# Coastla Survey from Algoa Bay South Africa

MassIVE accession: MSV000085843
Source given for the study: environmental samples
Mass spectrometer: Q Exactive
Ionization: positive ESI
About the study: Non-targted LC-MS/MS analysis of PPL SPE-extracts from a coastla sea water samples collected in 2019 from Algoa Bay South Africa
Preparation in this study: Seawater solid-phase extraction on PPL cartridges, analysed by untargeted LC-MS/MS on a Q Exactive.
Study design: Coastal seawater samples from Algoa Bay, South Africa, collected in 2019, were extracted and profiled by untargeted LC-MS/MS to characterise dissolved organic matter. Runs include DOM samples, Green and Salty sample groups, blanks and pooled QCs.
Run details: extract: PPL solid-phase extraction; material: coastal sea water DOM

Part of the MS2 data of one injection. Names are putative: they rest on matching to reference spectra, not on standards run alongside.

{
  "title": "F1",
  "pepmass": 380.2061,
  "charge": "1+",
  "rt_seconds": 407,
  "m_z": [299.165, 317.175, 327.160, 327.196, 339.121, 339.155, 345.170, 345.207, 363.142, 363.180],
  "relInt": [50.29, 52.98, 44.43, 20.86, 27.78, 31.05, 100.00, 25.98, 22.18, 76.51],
  "assignment": ["C19H23O3+ (loss of CH7NO3)", "C19H25O4+ (loss of CH5NO2)", "C20H23O4+ (loss of 2 H2O + NH3)", "", "", "", "C20H25O5+ (loss of H2O + NH3)", "", "", "C20H27O6+ (loss of NH3)"]
}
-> C20H30NO6+; most likely C20H26O6 as [M+NH4]+. No structure assigned.

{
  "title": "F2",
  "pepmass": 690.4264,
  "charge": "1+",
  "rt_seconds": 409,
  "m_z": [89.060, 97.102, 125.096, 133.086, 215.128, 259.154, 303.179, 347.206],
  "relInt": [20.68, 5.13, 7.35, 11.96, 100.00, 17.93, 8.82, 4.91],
  "assignment": ["C4H9O2+", "C7H13+", "C8H13O+", "", "C11H19O4+", "", "", "C17H31O7+"]
}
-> C31H64NO15+; most likely C31H60O15 as [M+NH4]+. No structure assigned.
Possible structures for C31H60O15 [M+NH4]+ (probability): O=C(O)CCCCCCCC(=O)OCCOCCOCCOCCOCCOCCOCCOCCOCCOCCOCCO (in silico) (0.20); something else (0.80)

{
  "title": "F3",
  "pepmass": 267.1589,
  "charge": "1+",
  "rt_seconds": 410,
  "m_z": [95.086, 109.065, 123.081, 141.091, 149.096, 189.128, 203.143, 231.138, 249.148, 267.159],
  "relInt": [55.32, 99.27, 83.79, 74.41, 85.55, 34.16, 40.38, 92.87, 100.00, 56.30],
  "assignment": ["C7H11+", "C7H9O+", "C8H11O+", "C8H13O2+", "C10H13O+", "C13H17O+ (loss of C2H6O3)", "C14H19O+ (loss of CH2O2 + H2O)", "C15H19O2+ (loss of 2 H2O)", "C15H21O3+ (loss of H2O)", "precursor"]
}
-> Ion formula C15H23O4+; adduct and structure open.

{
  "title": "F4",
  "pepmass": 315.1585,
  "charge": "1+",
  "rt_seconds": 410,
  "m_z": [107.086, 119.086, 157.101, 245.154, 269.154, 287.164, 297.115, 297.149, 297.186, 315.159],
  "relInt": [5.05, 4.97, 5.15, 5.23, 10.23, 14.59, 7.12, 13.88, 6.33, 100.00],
  "assignment": ["C8H11+", "C9H11+", "C12H13+", "C16H21O2+ (loss of C3H2O2)", "C18H21O2+ (loss of CH2O2)", "C18H23O3+ (loss of CO)", "", "C19H21O3+ (loss of H2O)", "", "precursor"]
}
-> Ion formula C19H23O4+; adduct and structure open.

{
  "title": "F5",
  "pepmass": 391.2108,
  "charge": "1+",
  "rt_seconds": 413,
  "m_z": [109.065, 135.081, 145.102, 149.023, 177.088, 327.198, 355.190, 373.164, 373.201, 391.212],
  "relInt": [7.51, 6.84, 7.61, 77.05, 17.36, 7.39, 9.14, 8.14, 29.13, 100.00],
  "assignment": ["C7H9O+", "", "", "C8H5O3+", "", "", "", "", "C22H29O5+ (loss of H2O)", "precursor"]
}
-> Ion formula C22H31O6+; adduct and structure open.

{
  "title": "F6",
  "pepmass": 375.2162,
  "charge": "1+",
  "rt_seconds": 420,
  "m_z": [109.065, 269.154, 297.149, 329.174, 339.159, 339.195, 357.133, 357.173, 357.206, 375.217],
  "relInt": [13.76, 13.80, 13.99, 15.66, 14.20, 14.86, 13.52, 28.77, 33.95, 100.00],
  "assignment": ["C7H9O+", "C18H21O2+", "C19H21O3+ (loss of C3H10O2)", "C20H25O4+ (loss of C2H6O)", "", "C22H27O3+ (loss of 2 H2O)", "", "", "C22H29O4+ (loss of H2O)", "precursor"]
}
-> Ion formula C22H31O5+; adduct and structure open.

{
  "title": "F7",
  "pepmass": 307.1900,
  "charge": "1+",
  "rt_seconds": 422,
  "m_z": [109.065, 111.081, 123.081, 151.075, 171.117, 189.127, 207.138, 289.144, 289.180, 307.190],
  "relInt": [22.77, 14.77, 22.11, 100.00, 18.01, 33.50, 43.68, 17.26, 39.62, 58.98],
  "assignment": ["C7H9O+", "C7H11O+", "C8H11O+", "C9H11O2+", "C13H15+", "C13H17O+", "C13H19O2+", "", "C18H25O3+ (loss of H2O)", "precursor"]
}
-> Ion formula C18H27O4+; adduct and structure open.

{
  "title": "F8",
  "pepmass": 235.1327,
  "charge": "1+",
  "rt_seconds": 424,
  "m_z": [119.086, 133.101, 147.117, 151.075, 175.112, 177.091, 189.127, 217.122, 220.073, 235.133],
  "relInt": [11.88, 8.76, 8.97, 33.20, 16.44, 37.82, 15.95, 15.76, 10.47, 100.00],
  "assignment": ["C9H11+", "", "C11H15+ (loss of C3H4O3)", "C9H11O2+ (loss of C5H8O)", "C12H15O+ (loss of C2H4O2)", "C11H13O2+ (loss of C3H6O)", "C13H17O+ (loss of CH2O2)", "C14H17O2+ (loss of H2O)", "", "precursor"]
}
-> C14H19O3+; most likely C14H18O3 as [M+H]+. No structure assigned.

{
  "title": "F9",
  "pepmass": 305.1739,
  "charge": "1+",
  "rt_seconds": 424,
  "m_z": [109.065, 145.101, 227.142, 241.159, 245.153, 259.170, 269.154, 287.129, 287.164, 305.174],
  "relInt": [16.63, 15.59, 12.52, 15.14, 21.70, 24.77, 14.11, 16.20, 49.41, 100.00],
  "assignment": ["C7H9O+", "", "", "C17H21O+ (loss of CH2O2 + H2O)", "C16H21O2+ (loss of C2H4O2)", "C17H23O2+ (loss of CH2O2)", "C18H21O2+ (loss of 2 H2O)", "", "C18H23O3+ (loss of H2O)", "precursor"]
}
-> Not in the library, but it fragments like parthenolide (C=C1C(=O)OC2C1CCC(C)=CCCC1(C)OC21) offset by +56.0262 = +C3H4O. (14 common, 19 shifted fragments) Likely C18H24O4, observed as [M+H]+. Treat the relationship as a lead only.

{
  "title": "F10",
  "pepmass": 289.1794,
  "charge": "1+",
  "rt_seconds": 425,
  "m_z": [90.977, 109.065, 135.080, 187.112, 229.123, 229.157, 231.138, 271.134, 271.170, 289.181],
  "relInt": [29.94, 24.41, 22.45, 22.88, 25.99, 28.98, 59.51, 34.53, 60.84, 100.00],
  "assignment": ["", "C7H9O+", "", "C13H15O+", "C15H17O2+ (loss of C3H8O)", "", "C15H19O2+ (loss of C3H6O)", "", "C18H23O2+ (loss of H2O)", "precursor"]
}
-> Ion formula C18H25O3+; adduct and structure open.
Possible structures for C18H24O3 [M+H]+ (probability): CC(=O)C=CC=C(C)C=CC1=C(C)C(=O)C(O)CC1(C)C (0.25); something else (0.75)

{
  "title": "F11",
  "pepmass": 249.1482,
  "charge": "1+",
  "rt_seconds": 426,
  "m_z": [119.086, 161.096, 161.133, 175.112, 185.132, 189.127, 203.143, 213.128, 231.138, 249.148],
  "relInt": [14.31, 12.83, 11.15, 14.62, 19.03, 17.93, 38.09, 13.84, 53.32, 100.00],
  "assignment": ["C9H11+", "C11H13O+ (loss of C4H8O2)", "C12H17+ (loss of C3H4O3)", "C12H15O+ (loss of C3H6O2)", "C14H17+ (loss of CH2O2 + H2O)", "C13H17O+ (loss of C2H4O2)", "C14H19O+ (loss of CH2O2)", "C15H17O+ (loss of 2 H2O)", "C15H19O2+ (loss of H2O)", "precursor"]
}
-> C15H21O3+; most likely C15H20O3 as [M+H]+. No structure assigned. Likely class: Prenol lipids.

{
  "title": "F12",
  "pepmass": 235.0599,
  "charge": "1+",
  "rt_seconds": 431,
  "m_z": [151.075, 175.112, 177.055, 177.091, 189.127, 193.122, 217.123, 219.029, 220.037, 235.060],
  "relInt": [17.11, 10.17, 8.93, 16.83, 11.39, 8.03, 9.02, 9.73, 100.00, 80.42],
  "assignment": ["C9H11O2+ (loss of C3O3)", "", "C10H9O3+ (loss of C2H2O2)", "", "", "", "", "C11H7O5+ (loss of CH4)", "C11H8O5+•", "precursor"]
}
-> C12H11O5+; most likely C12H10O5 as [M+H]+. No structure assigned.

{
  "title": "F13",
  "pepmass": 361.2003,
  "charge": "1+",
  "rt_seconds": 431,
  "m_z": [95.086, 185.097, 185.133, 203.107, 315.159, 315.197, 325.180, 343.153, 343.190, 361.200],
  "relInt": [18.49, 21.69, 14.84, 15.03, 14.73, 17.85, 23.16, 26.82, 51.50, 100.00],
  "assignment": ["C7H11+", "C13H13O+", "C14H17+", "C13H15O2+", "C19H23O4+ (loss of C2H6O)", "C20H27O3+ (loss of CH2O2)", "C21H25O3+ (loss of 2 H2O)", "", "C21H27O4+ (loss of H2O)", "precursor"]
}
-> Ion formula C21H29O5+; adduct and structure open.
Possible structures for C21H28O5 [M+H]+ (probability): Cortisone, CC12CCC(=O)C=C1CCC1C2C(=O)CC2(C)C1CCC2(O)C(=O)CO (0.26); something else (0.74)

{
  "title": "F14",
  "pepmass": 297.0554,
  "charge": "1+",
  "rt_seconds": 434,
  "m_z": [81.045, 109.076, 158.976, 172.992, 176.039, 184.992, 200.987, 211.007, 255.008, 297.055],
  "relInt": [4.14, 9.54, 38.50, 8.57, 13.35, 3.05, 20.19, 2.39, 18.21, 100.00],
  "assignment": ["C4H5N2+ from *Cn1ccnc1", "C6H9N2+", "C7H5Cl2+", "C8H7Cl2+", "C11H9Cl+•", "C9H7Cl2+", "C9H7Cl2O+ (loss of C5H8N2)", "C11H9Cl2+ (loss of C3H6N2O)", "C11H9Cl2N2O+ (loss of C3H6)", "precursor"]
}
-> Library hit: imazalil; C14H14Cl2N2O; [M+H]+; C=CCOC(Cn1ccnc1)c1ccc(Cl)cc1Cl. Isomers are not excluded. Compound class: Benzenoids > Benzene and substituted derivatives.

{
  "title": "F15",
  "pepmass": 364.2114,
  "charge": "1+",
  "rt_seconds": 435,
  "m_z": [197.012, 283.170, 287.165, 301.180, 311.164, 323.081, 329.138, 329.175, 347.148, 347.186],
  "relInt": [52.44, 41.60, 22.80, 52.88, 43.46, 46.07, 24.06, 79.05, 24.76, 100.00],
  "assignment": ["", "C19H23O2+ (loss of CH7NO3)", "C18H23O3+ (loss of C2H7NO2)", "C19H25O3+ (loss of CH5NO2)", "C20H23O3+ (loss of 2 H2O + NH3)", "", "", "C20H25O4+ (loss of H2O + NH3)", "", "C20H27O5+ (loss of NH3)"]
}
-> Ion formula C20H30NO5+; adduct and structure open.

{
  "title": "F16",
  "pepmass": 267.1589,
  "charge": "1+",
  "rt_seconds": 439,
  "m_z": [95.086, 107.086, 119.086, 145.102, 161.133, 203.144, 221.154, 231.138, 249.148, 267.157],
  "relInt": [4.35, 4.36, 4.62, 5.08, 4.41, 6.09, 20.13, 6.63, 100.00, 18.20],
  "assignment": ["C7H11+", "C8H11+", "C9H11+", "", "C12H17+", "C14H19O+ (loss of CH2O2 + H2O)", "C14H21O2+ (loss of CH2O2)", "C15H19O2+ (loss of 2 H2O)", "C15H21O3+ (loss of H2O)", "precursor"]
}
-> Ion formula C15H23O4+; adduct and structure open. Likely class: Prenol lipids.

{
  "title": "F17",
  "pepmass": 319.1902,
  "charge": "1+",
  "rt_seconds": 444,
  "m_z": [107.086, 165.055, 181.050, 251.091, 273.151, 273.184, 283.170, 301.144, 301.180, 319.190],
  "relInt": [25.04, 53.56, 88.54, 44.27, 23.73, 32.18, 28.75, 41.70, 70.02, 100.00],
  "assignment": ["C8H11+", "C9H9O3+", "C9H9O4+", "", "", "", "C19H23O2+ (loss of 2 H2O)", "", "C19H25O3+ (loss of H2O)", "precursor"]
}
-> Ion formula C19H27O4+; adduct and structure open.

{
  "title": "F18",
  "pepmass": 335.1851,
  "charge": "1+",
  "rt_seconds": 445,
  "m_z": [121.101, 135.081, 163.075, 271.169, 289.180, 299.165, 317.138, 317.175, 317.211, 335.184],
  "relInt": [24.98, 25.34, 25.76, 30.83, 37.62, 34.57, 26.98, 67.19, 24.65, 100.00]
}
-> No confident match or formula.

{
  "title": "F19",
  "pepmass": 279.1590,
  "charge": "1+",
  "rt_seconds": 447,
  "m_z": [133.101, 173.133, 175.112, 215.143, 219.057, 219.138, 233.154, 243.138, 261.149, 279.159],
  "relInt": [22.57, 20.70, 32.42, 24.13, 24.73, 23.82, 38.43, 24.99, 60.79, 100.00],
  "assignment": ["", "C13H17+", "C12H15O+", "C15H19O+ (loss of CH2O2 + H2O)", "", "C14H19O2+ (loss of C2H4O2)", "C15H21O2+ (loss of CH2O2)", "C16H19O2+ (loss of 2 H2O)", "C16H21O3+ (loss of H2O)", "precursor"]
}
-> C16H23O4+; most likely C16H22O4 as [M+H]+. No structure assigned.

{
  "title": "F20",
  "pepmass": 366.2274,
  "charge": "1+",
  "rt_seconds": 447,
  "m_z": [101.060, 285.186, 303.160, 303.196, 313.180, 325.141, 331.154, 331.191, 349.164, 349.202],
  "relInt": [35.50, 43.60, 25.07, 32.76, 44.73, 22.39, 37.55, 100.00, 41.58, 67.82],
  "assignment": ["C5H9O2+", "C19H25O2+ (loss of CH7NO3)", "C18H23O4+ (loss of C2H9NO)", "C19H27O3+ (loss of CH5NO2)", "C20H25O3+ (loss of 2 H2O + NH3)", "", "", "C20H27O4+ (loss of H2O + NH3)", "", "C20H29O5+ (loss of NH3)"]
}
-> C20H32NO5+; most likely C20H28O5 as [M+NH4]+. No structure assigned.

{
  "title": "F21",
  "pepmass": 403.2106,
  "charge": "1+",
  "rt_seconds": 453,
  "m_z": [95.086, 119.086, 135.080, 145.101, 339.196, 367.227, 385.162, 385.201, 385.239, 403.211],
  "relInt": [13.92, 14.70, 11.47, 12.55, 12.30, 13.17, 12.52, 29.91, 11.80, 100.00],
  "assignment": ["C7H11+", "C9H11+", "", "", "C22H27O3+ (loss of CH2O2 + H2O)", "", "", "C23H29O5+ (loss of H2O)", "", "precursor"]
}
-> Ion formula C23H31O6+; adduct and structure open.

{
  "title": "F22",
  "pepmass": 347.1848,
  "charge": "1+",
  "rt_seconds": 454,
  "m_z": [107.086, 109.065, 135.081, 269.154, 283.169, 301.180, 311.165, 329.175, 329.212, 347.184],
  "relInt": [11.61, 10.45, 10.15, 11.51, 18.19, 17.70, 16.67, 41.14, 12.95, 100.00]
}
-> No annotation.

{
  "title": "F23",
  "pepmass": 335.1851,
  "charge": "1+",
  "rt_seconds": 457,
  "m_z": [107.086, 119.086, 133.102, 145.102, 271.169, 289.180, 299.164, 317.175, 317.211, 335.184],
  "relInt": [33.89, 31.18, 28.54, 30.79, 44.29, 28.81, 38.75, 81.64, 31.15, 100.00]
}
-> No annotation.

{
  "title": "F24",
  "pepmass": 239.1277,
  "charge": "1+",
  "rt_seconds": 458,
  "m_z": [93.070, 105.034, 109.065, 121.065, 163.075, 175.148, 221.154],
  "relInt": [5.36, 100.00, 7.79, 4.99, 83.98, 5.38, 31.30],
  "assignment": ["C7H9+", "C7H5O+", "C7H9O+", "C8H9O+", "C10H11O2+ (loss of C3H8O2)", "", ""]
}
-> C13H19O4+; most likely C13H18O4 as [M+H]+. No structure assigned. Likely class: Benzene and substituted derivatives.

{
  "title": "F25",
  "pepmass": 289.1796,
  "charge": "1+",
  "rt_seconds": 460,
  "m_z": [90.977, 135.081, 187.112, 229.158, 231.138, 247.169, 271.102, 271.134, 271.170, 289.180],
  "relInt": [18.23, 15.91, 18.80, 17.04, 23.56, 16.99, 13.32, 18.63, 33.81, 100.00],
  "assignment": ["", "", "C13H15O+", "C16H21O+ (loss of C2H4O2)", "C15H19O2+ (loss of C3H6O)", "C16H23O2+ (loss of C2H2O)", "", "", "C18H23O2+ (loss of H2O)", "precursor"]
}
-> Ion formula C18H25O3+; adduct and structure open.

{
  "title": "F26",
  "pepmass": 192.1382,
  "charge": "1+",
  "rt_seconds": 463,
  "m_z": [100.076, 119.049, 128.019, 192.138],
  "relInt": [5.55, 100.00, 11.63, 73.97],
  "assignment": ["C5H10NO+ (loss of C7H8)", "C8H7O+ (loss of C4H11N)", "", "precursor"]
}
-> Ion formula C12H18NO+; adduct and structure open. Likely class: Benzene and substituted derivatives.

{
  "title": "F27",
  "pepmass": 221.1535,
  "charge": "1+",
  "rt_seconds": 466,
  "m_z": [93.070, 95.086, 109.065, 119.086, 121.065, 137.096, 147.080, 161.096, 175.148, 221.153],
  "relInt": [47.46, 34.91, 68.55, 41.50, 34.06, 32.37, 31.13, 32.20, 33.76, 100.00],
  "assignment": ["C7H9+", "C7H11+", "C7H9O+", "C9H11+", "C8H9O+", "C9H13O+ (loss of C5H8O)", "C10H11O+ (loss of C4H10O)", "C11H13O+ (loss of C3H8O)", "C13H19+ (loss of CH2O2)", "precursor"]
}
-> Ion formula C14H21O2+; adduct and structure open.

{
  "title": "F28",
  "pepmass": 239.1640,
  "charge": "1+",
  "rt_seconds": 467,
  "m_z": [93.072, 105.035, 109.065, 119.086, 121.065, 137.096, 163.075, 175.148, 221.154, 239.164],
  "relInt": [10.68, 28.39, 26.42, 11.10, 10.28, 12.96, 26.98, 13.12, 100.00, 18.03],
  "assignment": ["", "", "C7H9O+", "C9H11+", "C8H9O+", "C9H13O+", "", "C13H19+ (loss of CH2O2 + H2O)", "C14H21O2+ (loss of H2O)", "precursor"]
}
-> C14H23O3+; most likely C14H22O3 as [M+H]+. No structure assigned.

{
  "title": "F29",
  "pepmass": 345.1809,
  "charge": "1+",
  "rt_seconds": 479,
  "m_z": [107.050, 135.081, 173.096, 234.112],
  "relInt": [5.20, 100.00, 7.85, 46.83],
  "assignment": ["C7H7O+", "", "C12H13O+", "C13H16NO3+"]
}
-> Ion formula C19H25N2O4+; adduct and structure open.

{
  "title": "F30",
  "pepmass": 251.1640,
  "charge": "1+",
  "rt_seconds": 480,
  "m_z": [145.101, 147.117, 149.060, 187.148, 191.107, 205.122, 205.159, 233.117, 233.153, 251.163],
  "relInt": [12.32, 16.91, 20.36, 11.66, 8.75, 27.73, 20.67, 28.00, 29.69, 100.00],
  "assignment": ["", "C11H15+", "C9H9O2+", "C14H19+ (loss of CH2O2 + H2O)", "C12H15O2+ (loss of C3H8O)", "C13H17O2+ (loss of C2H6O)", "C14H21O+ (loss of CH2O2)", "", "C15H21O2+ (loss of H2O)", "precursor"]
}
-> C15H23O3+; most likely C15H22O3 as [M+H]+. No structure assigned.

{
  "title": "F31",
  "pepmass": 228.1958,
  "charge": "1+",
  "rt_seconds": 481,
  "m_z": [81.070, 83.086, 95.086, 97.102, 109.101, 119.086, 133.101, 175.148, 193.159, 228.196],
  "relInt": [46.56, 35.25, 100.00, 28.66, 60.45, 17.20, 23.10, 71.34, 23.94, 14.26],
  "assignment": ["C6H9+", "C6H11+", "C7H11+", "C7H13+", "C8H13+", "C9H11+", "", "C13H19+ (loss of 2 H2O + NH3)", "C13H21O+ (loss of H2O + NH3)", "precursor"]
}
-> Ion formula C13H26NO2+; adduct and structure open. Likely class: Fatty Acyls.

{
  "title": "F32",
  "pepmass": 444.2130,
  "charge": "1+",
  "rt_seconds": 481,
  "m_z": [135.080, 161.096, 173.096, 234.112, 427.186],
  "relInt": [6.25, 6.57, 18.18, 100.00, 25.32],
  "assignment": ["", "C11H13O+", "C12H13O+", "C13H16NO3+", "C23H27N2O6+ (loss of NH3)"]
}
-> Ion formula C23H30N3O6+; adduct and structure open. Likely class: Benzene and substituted derivatives.

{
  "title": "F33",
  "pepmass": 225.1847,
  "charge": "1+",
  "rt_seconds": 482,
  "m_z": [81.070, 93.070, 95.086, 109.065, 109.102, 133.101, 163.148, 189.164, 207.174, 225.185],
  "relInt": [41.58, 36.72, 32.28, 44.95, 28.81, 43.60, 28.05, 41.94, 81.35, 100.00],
  "assignment": ["C6H9+", "C7H9+", "C7H11+", "C7H9O+", "C8H13+", "", "C12H19+ (loss of C2H6O2)", "C14H21+ (loss of 2 H2O)", "C14H23O+ (loss of H2O)", "precursor"]
}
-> Ion formula C14H25O2+; adduct and structure open.

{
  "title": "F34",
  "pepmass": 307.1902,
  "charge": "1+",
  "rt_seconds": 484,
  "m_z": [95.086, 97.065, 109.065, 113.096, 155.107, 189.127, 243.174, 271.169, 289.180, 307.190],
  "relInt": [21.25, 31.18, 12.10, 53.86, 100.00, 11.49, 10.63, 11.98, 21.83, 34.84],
  "assignment": ["C7H11+", "C6H9O+", "C7H9O+", "C7H13O+", "C9H15O2+", "C13H17O+", "C17H23O+ (loss of CH2O2 + H2O)", "C18H23O2+ (loss of 2 H2O)", "C18H25O3+ (loss of H2O)", "precursor"]
}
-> Ion formula C18H27O4+; adduct and structure open.

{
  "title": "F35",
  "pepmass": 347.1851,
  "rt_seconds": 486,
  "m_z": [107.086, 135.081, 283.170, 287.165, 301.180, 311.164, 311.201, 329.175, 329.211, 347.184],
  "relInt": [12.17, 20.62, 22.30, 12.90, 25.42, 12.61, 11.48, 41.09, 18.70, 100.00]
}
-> No annotation.

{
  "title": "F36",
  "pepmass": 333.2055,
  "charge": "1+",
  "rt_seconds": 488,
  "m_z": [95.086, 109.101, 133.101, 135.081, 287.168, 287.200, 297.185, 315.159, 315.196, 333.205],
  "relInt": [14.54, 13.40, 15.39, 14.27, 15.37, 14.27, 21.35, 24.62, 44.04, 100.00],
  "assignment": ["C7H11+", "C8H13+", "", "", "", "C19H27O2+ (loss of CH2O2)", "C20H25O2+ (loss of 2 H2O)", "", "C20H27O3+ (loss of H2O)", "precursor"]
}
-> Ion formula C20H29O4+; adduct and structure open.

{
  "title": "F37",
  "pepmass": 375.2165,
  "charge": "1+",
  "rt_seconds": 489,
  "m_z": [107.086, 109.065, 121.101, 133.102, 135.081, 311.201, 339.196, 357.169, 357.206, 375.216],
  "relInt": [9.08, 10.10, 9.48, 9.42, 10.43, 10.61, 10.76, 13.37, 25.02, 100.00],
  "assignment": ["C8H11+", "C7H9O+", "", "", "", "C21H27O2+ (loss of CH2O2 + H2O)", "C22H27O3+ (loss of 2 H2O)", "", "C22H29O4+ (loss of H2O)", "precursor"]
}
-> Ion formula C22H31O5+; adduct and structure open.

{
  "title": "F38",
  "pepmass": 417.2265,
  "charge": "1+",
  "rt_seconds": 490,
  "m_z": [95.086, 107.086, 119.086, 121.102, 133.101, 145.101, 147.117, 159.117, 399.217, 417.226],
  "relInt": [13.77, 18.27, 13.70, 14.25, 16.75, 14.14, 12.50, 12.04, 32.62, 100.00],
  "assignment": ["C7H11+", "C8H11+", "C9H11+", "", "", "", "C11H15+", "", "C24H31O5+ (loss of H2O)", "precursor"]
}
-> Ion formula C24H33O6+; adduct and structure open.
